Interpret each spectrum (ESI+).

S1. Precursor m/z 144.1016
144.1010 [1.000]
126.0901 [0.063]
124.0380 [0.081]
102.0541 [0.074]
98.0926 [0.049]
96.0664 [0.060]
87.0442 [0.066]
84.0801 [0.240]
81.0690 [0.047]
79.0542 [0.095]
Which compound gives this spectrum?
Ion formula C7H14NO2+; adduct and structure open. Observed at 0.3 min.
Peak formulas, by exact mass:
  144.1010: precursor
  126.0901: C7H12NO+
  102.0541: C4H8NO2+
  87.0442: C4H7O2+
  84.0801: C5H10N+
  81.0690: C6H9+
  79.0542: C6H7+

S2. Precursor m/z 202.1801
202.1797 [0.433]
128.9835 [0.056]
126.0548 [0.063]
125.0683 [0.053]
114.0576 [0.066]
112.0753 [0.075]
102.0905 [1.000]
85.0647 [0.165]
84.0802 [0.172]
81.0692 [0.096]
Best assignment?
C11H24NO2+; most likely C11H23NO2 as [M+H]+. No structure assigned. Observed at 0.3 min.
Structure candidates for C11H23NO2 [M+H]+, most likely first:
  4-Hydroxy-1-(2-hydroxyethyl)-2,2,6,6-tetramethylpiperidine, CC1(C)CC(O)CC(C)(C)N1CCO: 23%
  none of these: 77%
Peak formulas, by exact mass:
  202.1797: precursor
  102.0905: C5H12NO+
  85.0647: C5H9O+
  84.0802: C5H10N+
  81.0692: C6H9+

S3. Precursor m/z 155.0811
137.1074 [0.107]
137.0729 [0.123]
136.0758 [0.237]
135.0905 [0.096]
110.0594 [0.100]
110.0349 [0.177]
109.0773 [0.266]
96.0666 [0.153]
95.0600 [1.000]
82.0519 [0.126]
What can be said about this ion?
C7H11N2O2+; most likely C7H10N2O2 as [M+H]+. No structure assigned. Observed at 0.4 min.
Peak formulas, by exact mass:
  137.0729: C7H9N2O+
  110.0594: C6H8NO+
  109.0773: C6H9N2+
  95.0600: C5H7N2+

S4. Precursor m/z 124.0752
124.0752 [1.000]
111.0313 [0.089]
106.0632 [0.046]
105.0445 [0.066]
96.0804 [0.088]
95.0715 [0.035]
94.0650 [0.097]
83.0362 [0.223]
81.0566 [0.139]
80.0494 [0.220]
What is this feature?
C7H10NO+; most likely C7H9NO as [M+H]+. No structure assigned. Class: Pyridines and derivatives. Observed at 0.4 min.
Peak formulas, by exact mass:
  124.0752: precursor
  96.0804: C6H10N+
  94.0650: C6H8N+
  80.0494: C5H6N+

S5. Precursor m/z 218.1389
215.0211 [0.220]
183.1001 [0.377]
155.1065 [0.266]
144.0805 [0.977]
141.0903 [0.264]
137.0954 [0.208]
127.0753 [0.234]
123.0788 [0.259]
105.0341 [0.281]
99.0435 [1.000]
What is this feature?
C10H20NO4+; most likely C10H16O4 as [M+NH4]+. No structure assigned. Observed at 1.5 min.
Structure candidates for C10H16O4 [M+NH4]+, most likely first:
  6,9-dioxo-decanoic acid, CC(=O)CCC(=O)CCCCC(=O)O: 32%
  4-acetyl-4-hydroxyoctane-2,7-dione, CC(=O)CCC(O)(CC(C)=O)C(C)=O: 3%
  none of these: 65%
Peak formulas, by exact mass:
  183.1001: C10H15O3+
  155.1065: C9H15O2+
  141.0903: C8H13O2+
  137.0954: C9H13O+
  127.0753: C7H11O2+
  123.0788: C8H11O+
  105.0341: C7H5O+
  99.0435: C5H7O2+

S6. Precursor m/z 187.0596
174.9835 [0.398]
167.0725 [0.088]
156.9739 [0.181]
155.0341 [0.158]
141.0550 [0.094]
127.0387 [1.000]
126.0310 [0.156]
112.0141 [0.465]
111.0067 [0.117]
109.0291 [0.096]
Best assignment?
C8H11O5+; most likely C8H10O5 as [M+H]+. No structure assigned. Observed at 1.8 min.
Structure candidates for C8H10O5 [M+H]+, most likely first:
  COC1=CC(=O)C(OC)(OC)C1=O (in silico): 9%
  COC1=CC(=O)C(O)C(OC)C1=O (in silico): 3%
  none of these: 88%
Peak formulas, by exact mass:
  155.0341: C7H7O4+
  141.0550: C7H9O3+
  127.0387: C6H7O3+
  111.0067: C5H3O3+
  109.0291: C6H5O2+

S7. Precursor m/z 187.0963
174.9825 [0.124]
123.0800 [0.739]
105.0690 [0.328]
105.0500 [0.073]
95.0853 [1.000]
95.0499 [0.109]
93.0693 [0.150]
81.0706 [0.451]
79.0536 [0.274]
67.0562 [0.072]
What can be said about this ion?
C9H15O4+; most likely C9H14O4 as [M+H]+. No structure assigned. Observed at 2.6 min.
Peak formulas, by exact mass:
  123.0800: C8H11O+
  105.0690: C8H9+
  95.0853: C7H11+
  95.0499: C6H7O+
  93.0693: C7H9+
  81.0706: C6H9+
  79.0536: C6H7+
  67.0562: C5H7+

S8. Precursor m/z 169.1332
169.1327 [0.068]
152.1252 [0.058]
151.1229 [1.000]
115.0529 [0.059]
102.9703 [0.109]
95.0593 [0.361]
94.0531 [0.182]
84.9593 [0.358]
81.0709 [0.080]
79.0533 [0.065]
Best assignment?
C9H17N2O+; most likely C9H16N2O as [M+H]+. No structure assigned. Observed at 2.7 min.
Structure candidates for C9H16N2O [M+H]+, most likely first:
  (2-pentyl-1H-imidazol-5-yl)methanol, CCCCCc1ncc(CO)[nH]1: 49%
  (5-pentyl-1H-imidazol-2-yl)methanol, CCCCCc1cnc(CO)[nH]1: 8%
  [2-(3-methylbutyl)-1H-imidazol-5-yl]methanol, CC(C)CCc1ncc(CO)[nH]1: 3%
  none of these: 40%
Peak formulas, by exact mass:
  169.1327: precursor
  151.1229: C9H15N2+
  95.0593: C5H7N2+
  81.0709: C6H9+
  79.0533: C6H7+

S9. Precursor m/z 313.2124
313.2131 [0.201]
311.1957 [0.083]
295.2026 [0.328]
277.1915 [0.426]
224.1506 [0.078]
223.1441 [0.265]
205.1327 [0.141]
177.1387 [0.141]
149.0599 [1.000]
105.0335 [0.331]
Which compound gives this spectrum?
Ion formula probably C16H29N2O4+. Observed at 2.8 min.
Structure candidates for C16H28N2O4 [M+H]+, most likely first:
  3-[3,5,6-tris(3-hydroxypropyl)pyrazin-2-yl]propan-1-ol, OCCCc1nc(CCCO)c(CCCO)nc1CCCO: 24%
  2-[5-(3,4-dihydroxyhexan-2-yl)pyrazin-2-yl]hexane-3,4-diol, CCC(O)C(O)C(C)c1cnc(C(C)C(O)C(O)CC)cn1: 16%
  3-[3,5,6-tris(3-hydroxypropyl)pyridazin-4-yl]propan-1-ol, OCCCc1nnc(CCCO)c(CCCO)c1CCCO: 5%
  1-[3,5,6-tris(1-hydroxypropyl)pyridazin-4-yl]propan-1-ol, CCC(O)c1nnc(C(O)CC)c(C(O)CC)c1C(O)CC: 5%
  none of these: 50%
Peak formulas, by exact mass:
  313.2131: precursor
  295.2026: C16H27N2O3+
  277.1915: C16H25N2O2+
  223.1441: C12H19N2O2+
  177.1387: C11H17N2+
  149.0599: C9H9O2+
  105.0335: C7H5O+

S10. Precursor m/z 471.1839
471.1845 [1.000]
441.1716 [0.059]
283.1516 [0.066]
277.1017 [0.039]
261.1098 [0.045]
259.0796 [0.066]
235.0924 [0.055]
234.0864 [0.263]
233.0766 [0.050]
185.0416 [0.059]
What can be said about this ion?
C20H32NaO11+; most likely C20H32O11 as [M+Na]+. No structure assigned. Observed at 2.8 min.
Structure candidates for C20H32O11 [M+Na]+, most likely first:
  COc1cc(CCCO)cc(OC)c1OC(CO)COC1OC(CO)C(O)C(O)C1O (in silico): 16%
  COc1cc(OC(CO)COC2OC(CO)C(O)C(O)C2O)c(OC)cc1CCCO: 8%
  none of these: 76%
Peak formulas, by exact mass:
  471.1845: precursor
  441.1716: C19H30NaO10+
  277.1017: C13H18NaO5+
  261.1098: C13H18NaO4+
  233.0766: C11H14NaO4+
  185.0416: C6H10NaO5+

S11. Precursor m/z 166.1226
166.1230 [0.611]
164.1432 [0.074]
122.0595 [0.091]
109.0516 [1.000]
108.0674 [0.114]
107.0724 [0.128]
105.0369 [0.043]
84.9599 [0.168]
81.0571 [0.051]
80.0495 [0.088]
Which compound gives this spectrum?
Ion formula C10H16NO+; adduct and structure open. Observed at 2.9 min.
Peak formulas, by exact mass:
  166.1230: precursor
  122.0595: C7H8NO+
  80.0495: C5H6N+

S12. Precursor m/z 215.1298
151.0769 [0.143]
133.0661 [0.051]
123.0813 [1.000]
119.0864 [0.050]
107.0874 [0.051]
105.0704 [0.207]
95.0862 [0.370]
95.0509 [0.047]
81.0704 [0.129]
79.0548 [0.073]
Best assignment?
C11H19O4+; most likely C11H18O4 as [M+H]+. No structure assigned. Observed at 3.5 min.
Peak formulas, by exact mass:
  151.0769: C9H11O2+
  133.0661: C9H9O+
  123.0813: C8H11O+
  119.0864: C9H11+
  107.0874: C8H11+
  105.0704: C8H9+
  95.0862: C7H11+
  95.0509: C6H7O+
  81.0704: C6H9+
  79.0548: C6H7+

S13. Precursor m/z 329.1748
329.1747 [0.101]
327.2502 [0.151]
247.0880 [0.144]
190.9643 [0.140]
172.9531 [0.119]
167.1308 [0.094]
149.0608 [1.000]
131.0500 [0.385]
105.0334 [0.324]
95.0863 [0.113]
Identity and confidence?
Ion formula C20H25O4+; adduct and structure open. Observed at 6.3 min.
Peak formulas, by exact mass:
  329.1747: precursor
  149.0608: C9H9O2+
  131.0500: C9H7O+
  105.0334: C7H5O+
  95.0863: C7H11+

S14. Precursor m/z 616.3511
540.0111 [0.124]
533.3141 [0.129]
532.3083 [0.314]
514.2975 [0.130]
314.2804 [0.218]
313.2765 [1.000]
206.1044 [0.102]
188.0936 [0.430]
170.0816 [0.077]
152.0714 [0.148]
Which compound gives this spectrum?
C27H55NO12P+; most likely C27H54NO12P as [M+H]+. No structure assigned. Class: Glycerophospholipids. Observed at 6.3 min.
Structure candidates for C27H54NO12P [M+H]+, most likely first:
  CCCCCCCCCCCCCCCC(=O)OCC(O)COP(=O)(O)OCCNCC1(O)OCC(O)C(O)C1O: 41%
  CCCCCCCCCCCCCCCC(=O)OC(CO)COP(=O)(O)OCCNCC1(O)OCC(O)C(O)C1O: 13%
  none of these: 46%
Peak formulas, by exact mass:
  206.1044: C8H16NO5+
  188.0936: C8H14NO4+
  170.0816: C8H12NO3+
  152.0714: C8H10NO2+

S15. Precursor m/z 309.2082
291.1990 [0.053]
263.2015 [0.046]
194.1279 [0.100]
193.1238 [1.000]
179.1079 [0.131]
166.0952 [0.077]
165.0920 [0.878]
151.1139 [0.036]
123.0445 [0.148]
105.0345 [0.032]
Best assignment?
C18H29O4+; most likely C18H28O4 as [M+H]+. No structure assigned. Observed at 6.4 min.
Peak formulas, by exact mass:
  291.1990: C18H27O3+
  263.2015: C17H27O2+
  193.1238: C12H17O2+
  179.1079: C11H15O2+
  165.0920: C10H13O2+
  123.0445: C7H7O2+

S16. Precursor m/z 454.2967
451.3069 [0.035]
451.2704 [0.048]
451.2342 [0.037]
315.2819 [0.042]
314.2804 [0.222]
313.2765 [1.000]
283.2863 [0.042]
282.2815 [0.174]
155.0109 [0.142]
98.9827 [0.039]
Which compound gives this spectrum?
Level 3: C21H44NO7P | [M+H]+ | LPE 16:0 or isomer. Belongs to lysophosphatidylethanolamine. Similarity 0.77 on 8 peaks. Observed at 6.4 min.
Peak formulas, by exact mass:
  313.2765: C19H37O3+
  282.2815: C18H36NO+
  155.0109: C3H8O5P+

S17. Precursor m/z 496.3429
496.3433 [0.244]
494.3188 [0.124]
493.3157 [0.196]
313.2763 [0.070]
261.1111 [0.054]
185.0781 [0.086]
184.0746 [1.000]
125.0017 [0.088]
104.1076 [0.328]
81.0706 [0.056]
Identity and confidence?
Fragments are those of a lysophosphatidylcholine. Mass fits LPC 16:0, C24H50NO7P, as [M+H]+. Observed at 6.5 min.
Peak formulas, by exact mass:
  496.3433: precursor
  313.2763: C19H37O3+
  125.0017: C2H6O4P+
  104.1076: C5H14NO+
  81.0706: C6H9+

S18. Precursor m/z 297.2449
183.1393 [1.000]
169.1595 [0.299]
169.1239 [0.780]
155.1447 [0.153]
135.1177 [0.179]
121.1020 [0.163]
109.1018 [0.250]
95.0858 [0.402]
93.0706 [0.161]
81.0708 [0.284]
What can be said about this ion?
Ion formula probably C18H33O3+. Observed at 7.0 min.
Peak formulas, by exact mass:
  183.1393: C11H19O2+
  169.1595: C11H21O+
  169.1239: C10H17O2+
  155.1447: C10H19O+
  135.1177: C10H15+
  121.1020: C9H13+
  109.1018: C8H13+
  95.0858: C7H11+
  93.0706: C7H9+
  81.0708: C6H9+

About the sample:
Species: Homo sapiens
Acquired on: impact
Preparation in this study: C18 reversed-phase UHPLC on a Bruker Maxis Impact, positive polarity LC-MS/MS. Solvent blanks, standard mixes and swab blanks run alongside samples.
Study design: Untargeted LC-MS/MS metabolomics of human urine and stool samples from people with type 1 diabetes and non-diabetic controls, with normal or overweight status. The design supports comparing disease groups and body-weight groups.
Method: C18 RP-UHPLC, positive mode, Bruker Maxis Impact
Material: Urine
Title: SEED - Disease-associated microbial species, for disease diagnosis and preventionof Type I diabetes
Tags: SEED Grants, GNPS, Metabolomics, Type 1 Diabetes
